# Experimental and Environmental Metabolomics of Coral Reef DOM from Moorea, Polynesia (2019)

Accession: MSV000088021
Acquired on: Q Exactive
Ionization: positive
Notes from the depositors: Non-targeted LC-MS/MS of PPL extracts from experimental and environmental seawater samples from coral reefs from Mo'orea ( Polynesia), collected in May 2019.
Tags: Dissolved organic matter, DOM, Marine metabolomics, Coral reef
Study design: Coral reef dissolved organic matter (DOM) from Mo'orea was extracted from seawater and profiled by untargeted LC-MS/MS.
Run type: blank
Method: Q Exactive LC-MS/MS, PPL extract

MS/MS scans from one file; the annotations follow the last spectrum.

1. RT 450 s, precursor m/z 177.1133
82.053 66
83.061 98 (C4H7N2+)
95.061 302 (C5H7N2+)
96.069 77
97.076 134 (C5H9N2+)
109.077 109 (C6H9N2+)
110.072 62 (C5H8N3+)
119.061 51 (C7H7N2+)
122.071 149 (C6H8N3+)
134.072 99 (C7H8N3+)
135.067 49 (C6H7N4+)
135.077 112
136.088 536 (C7H10N3+)
137.095 96
149.023 103
150.103 108 (C8H12N3+)
160.088 84 (C9H10N3+)
177.114 1000 (C9H13N4+ (precursor))
2. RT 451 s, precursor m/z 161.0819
79.029 187 (C4H3N2+)
93.045 199 (C5H5N2+)
95.060 23
96.044 35
107.060 29
108.056 21
119.061 40 (C7H7N2+)
120.056 684 (C6H6N3+)
121.064 861
134.072 109 (C7H8N3+)
138.066 136
144.056 18
161.082 1000 (C8H9N4+ (precursor))
3. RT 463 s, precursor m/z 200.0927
81.045 31
109.040 321
118.040 885 (C6H4N3+)
120.056 51 (C6H6N3+)
132.056 129 (C7H6N3+)
133.064 271
134.071 32
136.051 990
142.052 30
146.071 38
158.073 31
159.067 827 (C8H7N4+)
160.075 1000
173.082 122 (C9H9N4+)
177.078 44
178.831 29
183.939 28
200.093 894 (C10H10N5+ (precursor))
4. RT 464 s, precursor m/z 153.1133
83.061 39
85.076 126 (C4H9N2+)
95.060 239 (C5H7N2+)
97.076 34
109.076 77 (C6H9N2+)
110.071 266 (C5H8N3+)
111.068 29
111.079 174
111.092 222 (C6H11N2+)
112.087 1000 (C5H10N3+)
113.095 21
126.103 34
136.087 440 (C7H10N3+)
153.113 641 (C7H13N4+ (precursor))
5. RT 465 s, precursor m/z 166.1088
124.087 209 (C6H10N3+)
125.082 1000 (C5H9N4+)
149.082 178 (C7H9N4+)
166.109 315 (C7H12N5+ (precursor))
6. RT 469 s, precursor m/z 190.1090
80.050 118 (C5H6N+)
85.040 58
107.060 29
108.056 110 (C5H6N3+)
108.064 23
122.072 49 (C6H8N3+)
124.087 59 (C6H10N3+)
132.056 36
148.087 41 (C8H10N3+)
149.082 1000 (C7H9N4+)
150.090 31
163.098 30
173.082 111 (C9H9N4+)
190.108 183 (C9H12N5+ (precursor))
7. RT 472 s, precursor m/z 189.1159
107.061 825 (C6H7N2+)
108.068 45
147.067 24
148.087 1000 (C8H10N3+)
174.077 29
189.114 418 (C10H13N4+ (precursor))
8. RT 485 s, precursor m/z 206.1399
83.061 388 (C4H7N2+)
90.977 37
91.891 58
107.060 332 (C6H7N2+)
113.867 32
117.869 33
124.087 862 (C6H10N3+)
148.087 915 (C8H10N3+)
149.083 36
165.114 1000 (C8H13N4+)
189.114 95 (C10H13N4+)
206.140 227 (C10H16N5+ (precursor))
9. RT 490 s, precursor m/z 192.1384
91.054 23
100.076 62 (C5H10NO+)
109.065 28
119.049 1000 (C8H7O+)
128.019 133
192.138 899 (C12H18NO+ (precursor))

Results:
1 (177.1133): The ion is C9H13N4+. Confidence 0.93.
2 (161.0819): The ion is C8H9N4+.
3 (200.0927): The ion is C10H10N5+. Confidence 0.93.
4 (153.1133): The ion is C7H13N4+.
5 (166.1088): The ion is C7H12N5+. Confidence 1.00.
6 (190.1090): The ion is C9H12N5+.
7 (189.1159): The ion is C10H13N4+.
8 (206.1399): The ion is C10H16N5+. Confidence 1.00.
9 (192.1384): The ion is C12H18NO+. Likely class: Benzene and substituted derivatives. Confidence 1.00.
